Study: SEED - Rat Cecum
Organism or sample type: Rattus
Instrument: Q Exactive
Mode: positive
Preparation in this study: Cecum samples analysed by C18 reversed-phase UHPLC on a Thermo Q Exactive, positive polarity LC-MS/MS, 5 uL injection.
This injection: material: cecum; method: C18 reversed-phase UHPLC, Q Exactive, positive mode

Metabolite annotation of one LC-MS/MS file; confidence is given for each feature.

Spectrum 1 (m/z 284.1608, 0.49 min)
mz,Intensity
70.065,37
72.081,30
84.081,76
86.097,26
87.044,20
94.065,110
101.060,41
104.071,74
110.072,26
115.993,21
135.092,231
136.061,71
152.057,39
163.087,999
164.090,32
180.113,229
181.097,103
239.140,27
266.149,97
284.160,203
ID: Composition C13H22N3O4+; not identified further.
Peaks: m/z 84.081 C5H10N+ | m/z 94.065 C6H8N+ | m/z 101.060 C5H9O2+ | m/z 104.071 C4H10NO2+ | m/z 135.092 C8H11N2+ | m/z 163.087 C9H11N2O+ | m/z 180.113 C9H14N3O+ | m/z 181.097 C9H13N2O2+ | m/z 266.149 C13H20N3O3+ (loss of H2O) | m/z 284.160 precursor

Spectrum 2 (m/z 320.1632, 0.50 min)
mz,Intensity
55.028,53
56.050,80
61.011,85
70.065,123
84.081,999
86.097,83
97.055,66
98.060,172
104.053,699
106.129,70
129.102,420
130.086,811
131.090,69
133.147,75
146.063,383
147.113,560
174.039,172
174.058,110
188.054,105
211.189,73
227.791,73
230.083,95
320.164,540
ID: Ion C13H26N3O4S+, likely [M+H]+ of C13H25N3O4S; structure open.
Peaks: m/z 56.050 C3H6N+ | m/z 61.011 C2H5S+ | m/z 70.065 C4H8N+ | m/z 84.081 C5H10N+ | m/z 86.097 C5H12N+ | m/z 98.060 C5H8NO+ | m/z 104.053 C4H10NS+ | m/z 129.102 C6H13N2O+ | m/z 130.086 C6H12NO2+ | m/z 146.063 C6H12NOS+ | m/z 147.113 C6H15N2O2+ | m/z 174.058 C7H12NO2S+ | m/z 320.164 precursor
Chance of each structure for C13H25N3O4S [M+H]+: CSCCC(NC(C)=O)C(=O)NC(CCCCN)C(=O)O (in silico), p=22% | other, p=78%

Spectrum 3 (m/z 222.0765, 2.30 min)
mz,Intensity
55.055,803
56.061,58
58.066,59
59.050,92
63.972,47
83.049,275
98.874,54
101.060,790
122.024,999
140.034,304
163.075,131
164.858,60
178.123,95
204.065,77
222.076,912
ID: C11H12NO4+ fits the precursor and fragments; [M+H]+ of C11H11NO4. Structure not assigned.
Peaks: m/z 55.055 C4H7+ | m/z 58.066 C3H8N+ | m/z 59.050 C3H7O+ | m/z 83.049 C5H7O+ | m/z 101.060 C5H9O2+ | m/z 122.024 C6H4NO2+ | m/z 140.034 C6H6NO3+ (loss of C5H6O) | m/z 163.075 C10H11O2+ (loss of CHNO2) | m/z 204.065 C11H10NO3+ (loss of H2O) | m/z 222.076 precursor

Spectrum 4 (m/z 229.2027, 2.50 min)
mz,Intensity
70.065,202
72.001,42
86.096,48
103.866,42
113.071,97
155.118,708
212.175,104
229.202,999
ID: Ion C11H25N4O+, likely [M+H]+ of C11H24N4O; structure open.
Peaks: m/z 70.065 C4H8N+ | m/z 86.096 C5H12N+ | m/z 113.071 C5H9N2O+ | m/z 155.118 C8H15N2O+ (loss of C3H10N2) | m/z 212.175 C11H22N3O+ (loss of NH3) | m/z 229.202 precursor
Chance of each structure for C11H24N4O [M+H]+: NCCCNCCCCN1CCCNC1=O (in silico), p=15% | N-(3-aminopropyl)-N'-(3-isocyanatopropyl)butane-1,4-diamine, NCCCNCCCCNCCCN=C=O, p=3% | other, p=82%

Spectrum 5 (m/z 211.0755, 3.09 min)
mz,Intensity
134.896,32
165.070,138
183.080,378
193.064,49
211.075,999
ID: Composition C14H11O2+; not identified further.
Peaks: m/z 165.070 C13H9+ (loss of CH2O2) | m/z 183.080 C13H11O+ (loss of CO) | m/z 211.075 precursor

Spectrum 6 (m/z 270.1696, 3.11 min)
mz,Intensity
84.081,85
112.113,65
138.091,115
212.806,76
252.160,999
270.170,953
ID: Composition C14H24NO4+; not identified further.
Peaks: m/z 84.081 C5H10N+ | m/z 112.113 C7H14N+ | m/z 138.091 C8H12NO+ | m/z 252.160 C14H22NO3+ (loss of H2O) | m/z 270.170 precursor

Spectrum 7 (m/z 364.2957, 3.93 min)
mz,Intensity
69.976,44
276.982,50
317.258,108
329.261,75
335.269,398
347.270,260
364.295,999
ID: Composition C21H38N3O2+; not identified further.
Peaks: m/z 317.258 C20H33N2O+ (loss of CH5NO) | m/z 335.269 C20H35N2O2+ (loss of CH3N) | m/z 347.270 C21H35N2O2+ (loss of NH3) | m/z 364.295 precursor

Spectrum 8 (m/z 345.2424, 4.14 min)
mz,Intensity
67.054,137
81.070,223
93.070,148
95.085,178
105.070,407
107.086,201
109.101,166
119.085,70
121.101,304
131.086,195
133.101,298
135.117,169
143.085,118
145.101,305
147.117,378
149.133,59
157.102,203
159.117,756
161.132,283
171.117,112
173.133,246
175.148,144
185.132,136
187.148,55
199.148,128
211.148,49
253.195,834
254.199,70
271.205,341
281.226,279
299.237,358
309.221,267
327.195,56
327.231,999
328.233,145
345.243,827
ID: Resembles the [M+H-H2O]+ spectrum of 7-hydroxy-10-(hydroxymethyl)-4,8,11,15-tetramethylbicyclo[11.2.0]pentadeca-4,8,14-trien-6-one (CC1=CC(=O)C(O)C(C)=CC(CO)C(C)CC2C=C(C)C2CC1, m/z 301.2162); the precursor differs by +C2H4O. That gives C22H33O3+. Treat the relationship as a lead only.
Peaks: m/z 67.054 C5H7+ | m/z 81.070 C6H9+ | m/z 93.070 C7H9+ | m/z 95.085 C7H11+ | m/z 105.070 C8H9+ | m/z 107.086 C8H11+ | m/z 109.101 C8H13+ | m/z 119.085 C9H11+ | m/z 121.101 C9H13+ | m/z 131.086 C10H11+ | m/z 133.101 C10H13+ | m/z 135.117 C10H15+ | m/z 143.085 C11H11+ | m/z 145.101 C11H13+ | m/z 147.117 C11H15+ | m/z 157.102 C12H13+ | m/z 159.117 C12H15+ | m/z 161.132 C12H17+ | m/z 171.117 C13H15+ | m/z 173.133 C13H17+ | m/z 175.148 C13H19+ | m/z 185.132 C14H17+ | m/z 187.148 C14H19+ | m/z 199.148 C15H19+ | m/z 299.237 C21H31O+ (loss of CH2O2) | m/z 309.221 C22H29O+ (loss of 2 H2O) | m/z 327.231 C22H31O2+ (loss of H2O) | m/z 345.243 precursor
